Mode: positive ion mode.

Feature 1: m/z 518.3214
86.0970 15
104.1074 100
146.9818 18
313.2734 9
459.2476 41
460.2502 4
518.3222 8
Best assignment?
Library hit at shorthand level: LPC 16:0 | C24H50NO7P | [M+Na]+. The spectrum gives chain length, not branching or attachment site. Compound class: lysophosphatidylcholine. RT 6.2 min.
Peak assignments: 518.3222: C24H50NNaO7P+ (precursor); 459.2476: C21H41NaO7P+ (C3H9N lost); 313.2734: C19H37O3+; 146.9818: C2H5NaO4P+; 104.1074: C5H14NO+; 86.0970: C5H12N+

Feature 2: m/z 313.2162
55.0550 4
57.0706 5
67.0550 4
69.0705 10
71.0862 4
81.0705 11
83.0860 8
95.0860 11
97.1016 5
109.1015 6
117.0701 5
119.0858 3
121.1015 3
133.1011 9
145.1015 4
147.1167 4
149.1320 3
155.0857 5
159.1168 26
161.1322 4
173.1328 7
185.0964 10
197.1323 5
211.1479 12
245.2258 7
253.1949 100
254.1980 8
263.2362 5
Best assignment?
The ion is C21H29O2+. RT 6.3 min.
Peak assignments: 253.1949: C19H25+ (C2H4O2 lost); 211.1479: C16H19+; 197.1323: C15H17+; 185.0964: C13H13O+; 173.1328: C13H17+; 161.1322: C12H17+; 159.1168: C12H15+; 155.0857: C12H11+; 133.1011: C10H13+; 117.0701: C9H9+; 109.1015: C8H13+; 97.1016: C7H13+; 95.0860: C7H11+; 83.0860: C6H11+; 81.0705: C6H9+; 71.0862: C5H11+; 69.0705: C5H9+; 67.0550: C5H7+; 57.0706: C4H9+

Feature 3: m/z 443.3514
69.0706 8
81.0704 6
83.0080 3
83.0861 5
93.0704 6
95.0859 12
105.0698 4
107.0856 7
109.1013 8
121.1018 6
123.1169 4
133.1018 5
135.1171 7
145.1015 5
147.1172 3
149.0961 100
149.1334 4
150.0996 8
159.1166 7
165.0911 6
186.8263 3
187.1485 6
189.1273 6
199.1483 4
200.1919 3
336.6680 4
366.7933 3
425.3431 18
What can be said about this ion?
The ion is C29H47O3+. Likely class: Prenol lipids. RT 6.3 min.
Peak assignments: 425.3431: C29H45O2+ (H2O lost); 199.1483: C15H19+; 189.1273: C13H17O+; 187.1485: C14H19+; 165.0911: C10H13O2+; 159.1166: C12H15+; 149.1334: C11H17+; 149.0961: C10H13O+; 145.1015: C11H13+; 135.1171: C10H15+; 133.1018: C10H13+; 123.1169: C9H15+; 121.1018: C9H13+; 109.1013: C8H13+; 107.0856: C8H11+; 95.0859: C7H11+; 93.0704: C7H9+; 83.0861: C6H11+; 81.0704: C6H9+; 69.0706: C5H9+

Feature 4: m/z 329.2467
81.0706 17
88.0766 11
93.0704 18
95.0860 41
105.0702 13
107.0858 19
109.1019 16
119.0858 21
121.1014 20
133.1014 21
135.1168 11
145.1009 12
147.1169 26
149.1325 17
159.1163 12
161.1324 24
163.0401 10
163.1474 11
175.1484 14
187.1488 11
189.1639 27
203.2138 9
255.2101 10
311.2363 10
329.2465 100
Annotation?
The ion is C22H33O2+. RT 6.3 min.
Peak assignments: 329.2465: C22H33O2+ (precursor); 311.2363: C22H31O+ (H2O lost); 189.1639: C14H21+; 187.1488: C14H19+; 175.1484: C13H19+; 163.1474: C12H19+; 161.1324: C12H17+; 159.1163: C12H15+; 149.1325: C11H17+; 147.1169: C11H15+; 145.1009: C11H13+; 135.1168: C10H15+; 133.1014: C10H13+; 121.1014: C9H13+; 119.0858: C9H11+; 109.1019: C8H13+; 107.0858: C8H11+; 105.0702: C8H9+; 95.0860: C7H11+; 93.0704: C7H9+; 81.0706: C6H9+

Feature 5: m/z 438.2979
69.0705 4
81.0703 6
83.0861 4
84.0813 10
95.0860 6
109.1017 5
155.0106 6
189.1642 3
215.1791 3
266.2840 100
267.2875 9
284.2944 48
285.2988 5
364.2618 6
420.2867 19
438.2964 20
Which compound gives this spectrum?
C21H44NO6P, [M+H]+: LPE O-16:1 or an isomer (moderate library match). Belongs to ether lysophosphatidylethanolamine. RT 6.4 min.
Peak assignments: 438.2964: C21H45NO6P+ (precursor); 420.2867: C21H43NO5P+ (H2O lost); 364.2618: C18H39NO4P+ (C3H6O2 lost); 284.2944: C18H38NO+; 266.2840: C18H36N+; 155.0106: C3H8O5P+; 95.0860: C7H11+; 84.0813: C5H10N+; 83.0861: C6H11+; 81.0703: C6H9+

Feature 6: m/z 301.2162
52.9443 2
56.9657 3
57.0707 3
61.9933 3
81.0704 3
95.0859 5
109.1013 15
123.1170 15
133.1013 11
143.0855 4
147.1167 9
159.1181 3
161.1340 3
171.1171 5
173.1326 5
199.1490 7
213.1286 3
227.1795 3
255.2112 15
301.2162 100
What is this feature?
The ion is C20H29O2+. RT 6.4 min.
Peak assignments: 301.2162: C20H29O2+ (precursor); 255.2112: C19H27+ (CH2O2 lost); 227.1795: C17H23+ (C3H6O2 lost); 213.1286: C15H17O+ (C5H12O lost); 199.1490: C15H19+; 173.1326: C13H17+; 171.1171: C13H15+; 147.1167: C11H15+; 143.0855: C11H11+; 133.1013: C10H13+; 123.1170: C9H15+; 109.1013: C8H13+; 95.0859: C7H11+; 81.0704: C6H9+; 57.0707: C4H9+

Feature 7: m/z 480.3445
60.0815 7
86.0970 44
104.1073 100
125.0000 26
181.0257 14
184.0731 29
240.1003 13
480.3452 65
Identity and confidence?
The ion is C24H51NO6P+. Likely class: Glycerophospholipids. RT 6.4 min.
Peak assignments: 480.3452: C24H51NO6P+ (precursor); 240.1003: C8H19NO5P+; 184.0731: C5H15NO4P+; 181.0257: C5H10O5P+; 125.0000: C2H6O4P+; 104.1073: C5H14NO+; 86.0970: C5H12N+; 60.0815: C3H10N+

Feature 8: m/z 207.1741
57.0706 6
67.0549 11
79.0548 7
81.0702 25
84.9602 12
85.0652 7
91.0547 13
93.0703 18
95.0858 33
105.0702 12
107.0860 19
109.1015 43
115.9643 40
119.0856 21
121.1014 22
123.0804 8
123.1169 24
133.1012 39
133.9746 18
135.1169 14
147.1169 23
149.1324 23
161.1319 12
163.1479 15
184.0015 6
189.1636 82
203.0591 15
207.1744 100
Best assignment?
The ion is C14H23O+. RT 6.5 min.
Peak assignments: 207.1744: C14H23O+ (precursor); 189.1636: C14H21+ (H2O lost); 163.1479: C12H19+ (C2H4O lost); 161.1319: C12H17+ (C2H6O lost); 149.1324: C11H17+ (C3H6O lost); 147.1169: C11H15+ (C3H8O lost); 135.1169: C10H15+ (C4H8O lost); 133.1012: C10H13+ (C4H10O lost); 123.1169: C9H15+ (C5H8O lost); 123.0804: C8H11O+ (C6H12 lost); 121.1014: C9H13+ (C5H10O lost); 119.0856: C9H11+ (C5H12O lost); 109.1015: C8H13+ (C6H10O lost); 107.0860: C8H11+; 105.0702: C8H9+; 95.0858: C7H11+; 93.0703: C7H9+; 91.0547: C7H7+; 85.0652: C5H9O+; 81.0702: C6H9+; 79.0548: C6H7+; 67.0549: C5H7+; 57.0706: C4H9+

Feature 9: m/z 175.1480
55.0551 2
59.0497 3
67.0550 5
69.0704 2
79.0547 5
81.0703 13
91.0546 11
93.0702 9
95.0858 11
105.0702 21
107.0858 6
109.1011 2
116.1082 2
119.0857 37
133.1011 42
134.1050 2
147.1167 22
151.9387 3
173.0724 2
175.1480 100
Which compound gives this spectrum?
The ion is C13H19+. RT 6.5 min.
Peak assignments: 175.1480: C13H19+ (precursor); 147.1167: C11H15+ (C2H4 lost); 133.1011: C10H13+ (C3H6 lost); 119.0857: C9H11+ (C4H8 lost); 109.1011: C8H13+ (C5H6 lost); 107.0858: C8H11+ (C5H8 lost); 105.0702: C8H9+ (C5H10 lost); 95.0858: C7H11+ (C6H8 lost); 93.0702: C7H9+ (C6H10 lost); 91.0546: C7H7+ (C6H12 lost); 81.0703: C6H9+ (C7H10 lost); 79.0547: C6H7+ (C7H12 lost); 69.0704: C5H9+; 67.0550: C5H7+; 55.0551: C4H7+

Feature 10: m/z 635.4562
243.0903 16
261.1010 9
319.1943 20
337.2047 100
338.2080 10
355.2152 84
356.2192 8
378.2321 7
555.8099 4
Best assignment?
Not annotated. RT 6.5 min.

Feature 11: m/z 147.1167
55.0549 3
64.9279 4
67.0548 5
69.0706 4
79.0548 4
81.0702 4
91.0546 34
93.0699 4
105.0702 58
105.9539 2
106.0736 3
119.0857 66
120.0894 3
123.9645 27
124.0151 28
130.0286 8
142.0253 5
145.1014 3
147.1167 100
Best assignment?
The ion is C11H15+. RT 6.5 min.
Peak assignments: 147.1167: C11H15+ (precursor); 119.0857: C9H11+ (C2H4 lost); 105.0702: C8H9+ (C3H6 lost); 93.0699: C7H9+ (C4H6 lost); 91.0546: C7H7+ (C4H8 lost); 81.0702: C6H9+ (C5H6 lost); 79.0548: C6H7+ (C5H8 lost); 69.0706: C5H9+ (C6H6 lost); 67.0548: C5H7+ (C6H8 lost)

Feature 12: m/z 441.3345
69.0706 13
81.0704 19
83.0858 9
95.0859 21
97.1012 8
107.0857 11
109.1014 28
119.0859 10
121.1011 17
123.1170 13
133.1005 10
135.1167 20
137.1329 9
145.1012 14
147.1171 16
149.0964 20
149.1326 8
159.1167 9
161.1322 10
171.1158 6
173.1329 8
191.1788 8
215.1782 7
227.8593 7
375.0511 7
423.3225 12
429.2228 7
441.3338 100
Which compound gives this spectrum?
No annotation. RT 6.5 min.

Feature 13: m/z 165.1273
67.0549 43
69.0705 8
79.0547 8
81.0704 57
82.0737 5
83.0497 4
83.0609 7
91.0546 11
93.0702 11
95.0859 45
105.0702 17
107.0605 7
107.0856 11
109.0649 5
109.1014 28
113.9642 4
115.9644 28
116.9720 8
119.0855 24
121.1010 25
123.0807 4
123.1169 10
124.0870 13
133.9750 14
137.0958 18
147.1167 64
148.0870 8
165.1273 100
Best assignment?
The ion is C11H17O+. RT 6.5 min.
Peak assignments: 165.1273: C11H17O+ (precursor); 147.1167: C11H15+ (H2O lost); 137.0958: C9H13O+ (C2H4 lost); 123.1169: C9H15+ (C2H2O lost); 123.0807: C8H11O+ (C3H6 lost); 121.1010: C9H13+ (C2H4O lost); 119.0855: C9H11+ (C2H6O lost); 109.1014: C8H13+ (C3H4O lost); 109.0649: C7H9O+ (C4H8 lost); 107.0856: C8H11+ (C3H6O lost); 105.0702: C8H9+ (C3H8O lost); 95.0859: C7H11+ (C4H6O lost); 93.0702: C7H9+ (C4H8O lost); 91.0546: C7H7+ (C4H10O lost); 83.0497: C5H7O+ (C6H10 lost); 81.0704: C6H9+ (C5H8O lost); 79.0547: C6H7+ (C5H10O lost); 69.0705: C5H9+ (C6H8O lost); 67.0549: C5H7+ (C6H10O lost)

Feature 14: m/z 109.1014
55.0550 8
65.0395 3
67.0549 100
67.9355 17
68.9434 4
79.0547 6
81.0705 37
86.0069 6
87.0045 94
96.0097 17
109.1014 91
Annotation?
The ion is C8H13+. RT 6.5 min.
Peak assignments: 109.1014: C8H13+ (precursor); 81.0705: C6H9+ (C2H4 lost); 79.0547: C6H7+ (C2H6 lost); 67.0549: C5H7+ (C3H6 lost); 55.0550: C4H7+ (C4H6 lost)

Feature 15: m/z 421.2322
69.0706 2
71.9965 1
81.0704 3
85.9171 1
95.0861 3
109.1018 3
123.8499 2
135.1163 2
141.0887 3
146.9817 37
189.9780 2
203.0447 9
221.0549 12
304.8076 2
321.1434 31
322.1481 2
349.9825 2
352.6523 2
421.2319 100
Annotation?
Ion C18H39NaO7P+, likely [M+Na]+ of C18H39O7P; structure open. Likely class: Organic phosphoric acids and derivatives. RT 6.6 min.
Possible structures for C18H39O7P [M+Na]+ (probability): Tri(butoxyethyl)phosphate, CCCCOCCOP(=O)(OCCOCCCC)OCCOCCCC 0.17; other 0.83
Peak assignments: 421.2319: C18H39NaO7P+ (precursor); 321.1434: C12H27NaO6P+; 221.0549: C6H15NaO5P+; 203.0447: C6H13NaO4P+; 146.9817: C2H5NaO4P+; 141.0887: C6H14NaO2+; 135.1163: C10H15+; 109.1018: C8H13+; 95.0861: C7H11+; 81.0704: C6H9+; 69.0706: C5H9+

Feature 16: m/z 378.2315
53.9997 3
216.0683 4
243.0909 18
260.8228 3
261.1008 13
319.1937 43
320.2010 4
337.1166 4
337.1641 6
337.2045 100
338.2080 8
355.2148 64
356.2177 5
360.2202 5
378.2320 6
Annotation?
No confident match or formula. RT 6.6 min.

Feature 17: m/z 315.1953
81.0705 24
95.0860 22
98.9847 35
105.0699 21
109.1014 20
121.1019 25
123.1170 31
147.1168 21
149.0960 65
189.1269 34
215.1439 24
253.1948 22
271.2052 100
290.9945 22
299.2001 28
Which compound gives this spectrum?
The ion is C20H27O3+. RT 6.6 min.
Peak assignments: 271.2052: C19H27O+ (CO2 lost); 253.1948: C19H25+ (CH2O3 lost); 215.1439: C15H19O+; 189.1269: C13H17O+; 149.0960: C10H13O+; 147.1168: C11H15+; 123.1170: C9H15+; 121.1019: C9H13+; 109.1014: C8H13+; 105.0699: C8H9+; 95.0860: C7H11+; 81.0705: C6H9+

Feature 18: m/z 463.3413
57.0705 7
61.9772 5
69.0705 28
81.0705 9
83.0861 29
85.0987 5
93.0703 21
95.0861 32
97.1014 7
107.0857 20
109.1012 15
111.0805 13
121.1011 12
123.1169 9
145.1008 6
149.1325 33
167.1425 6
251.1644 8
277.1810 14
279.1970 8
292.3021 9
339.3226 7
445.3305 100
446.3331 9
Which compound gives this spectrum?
The ion is C28H47O5+. RT 6.6 min.
Peak assignments: 445.3305: C28H45O4+ (H2O lost); 277.1810: C17H25O3+; 251.1644: C15H23O3+; 167.1425: C11H19O+; 149.1325: C11H17+; 145.1008: C11H13+; 123.1169: C9H15+; 121.1011: C9H13+; 111.0805: C7H11O+; 109.1012: C8H13+; 107.0857: C8H11+; 97.1014: C7H13+; 95.0861: C7H11+; 93.0703: C7H9+; 83.0861: C6H11+; 81.0705: C6H9+; 69.0705: C5H9+; 57.0705: C4H9+

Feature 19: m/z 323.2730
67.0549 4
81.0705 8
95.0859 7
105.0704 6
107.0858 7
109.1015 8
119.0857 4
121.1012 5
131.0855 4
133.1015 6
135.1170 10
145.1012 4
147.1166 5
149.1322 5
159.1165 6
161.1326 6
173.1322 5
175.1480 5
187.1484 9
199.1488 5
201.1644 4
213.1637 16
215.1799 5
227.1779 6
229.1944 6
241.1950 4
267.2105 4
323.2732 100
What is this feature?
The ion is C24H35+. RT 6.6 min.
Peak assignments: 323.2732: C24H35+ (precursor); 267.2105: C20H27+ (C4H8 lost); 241.1950: C18H25+ (C6H10 lost); 229.1944: C17H25+ (C7H10 lost); 215.1799: C16H23+; 213.1637: C16H21+; 201.1644: C15H21+; 199.1488: C15H19+; 187.1484: C14H19+; 175.1480: C13H19+; 173.1322: C13H17+; 161.1326: C12H17+; 159.1165: C12H15+; 149.1322: C11H17+; 147.1166: C11H15+; 145.1012: C11H13+; 135.1170: C10H15+; 133.1015: C10H13+; 131.0855: C10H11+; 121.1012: C9H13+; 119.0857: C9H11+; 109.1015: C8H13+; 107.0858: C8H11+; 105.0704: C8H9+; 95.0859: C7H11+; 81.0705: C6H9+; 67.0549: C5H7+

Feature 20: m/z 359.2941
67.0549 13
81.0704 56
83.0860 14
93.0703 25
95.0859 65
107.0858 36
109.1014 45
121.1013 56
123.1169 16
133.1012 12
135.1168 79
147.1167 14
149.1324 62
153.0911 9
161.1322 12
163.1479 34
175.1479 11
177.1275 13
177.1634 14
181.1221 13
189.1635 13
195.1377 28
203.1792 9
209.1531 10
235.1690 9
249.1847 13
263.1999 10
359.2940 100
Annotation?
[M+H-H2O]+, C24H40O3, CC(CCC(=O)O)C1CCC2C3CCC4CC(O)CCC4(C)C3CCC12C, Lithocholic acid [level 2]. Compound class: Steroids and steroid derivatives. RT 6.6 min.
Peak assignments: 359.2940: C24H39O2+ (precursor); 249.1847: C16H25O2+; 235.1690: C15H23O2+; 209.1531: C13H21O2+; 203.1792: C15H23+; 195.1377: C12H19O2+; 189.1635: C14H21+; 181.1221: C11H17O2+; 177.1634: C13H21+; 177.1275: C12H17O+; 175.1479: C13H19+; 163.1479: C12H19+; 161.1322: C12H17+; 153.0911: C9H13O2+; 149.1324: C11H17+; 147.1167: C11H15+; 135.1168: C10H15+; 133.1012: C10H13+; 123.1169: C9H15+; 121.1013: C9H13+; 109.1014: C8H13+; 107.0858: C8H11+; 95.0859: C7H11+; 93.0703: C7H9+; 83.0860: C6H11+; 81.0704: C6H9+; 67.0549: C5H7+

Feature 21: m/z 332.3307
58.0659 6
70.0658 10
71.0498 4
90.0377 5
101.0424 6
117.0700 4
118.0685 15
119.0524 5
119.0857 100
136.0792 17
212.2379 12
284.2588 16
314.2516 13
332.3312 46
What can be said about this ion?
Ion C23H42N+, likely [M]+ of C23H42N; structure open. Likely class: Benzene and substituted derivatives. RT 6.6 min.
Possible structures for C23H42N [M]+ (probability): dodecyl-[(4-ethylphenyl)methyl]-dimethylazanium, CCCCCCCCCCCC[N+](C)(C)Cc1ccc(CC)cc1 0.45; CCCCCCCCCCCC[N+](C)(C)Cc1cc(C)cc(C)c1 (in silico) 0.04; other 0.51
Peak assignments: 332.3312: C23H42N+ (precursor); 212.2379: C14H30N+; 119.0857: C9H11+; 70.0658: C4H8N+; 58.0659: C3H8N+

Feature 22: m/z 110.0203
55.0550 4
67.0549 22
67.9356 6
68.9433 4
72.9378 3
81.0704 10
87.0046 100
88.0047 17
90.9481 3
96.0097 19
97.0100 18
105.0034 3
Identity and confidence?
Not annotated. RT 6.6 min.

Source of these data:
Species: Rattus norvegicus
Acquired on: Q Exactive
Run details: material: feces; strain: Sprague Dawley; time: time point 2; method: C18 reverse phase, positive mode, Q Exactive; extract: methanol-water methanol-water (1:1); latitude and longitude as deposited: 42.06 N, 87.67 W; treatment: control diet
Study: ONR Primary - Stool and Plasma
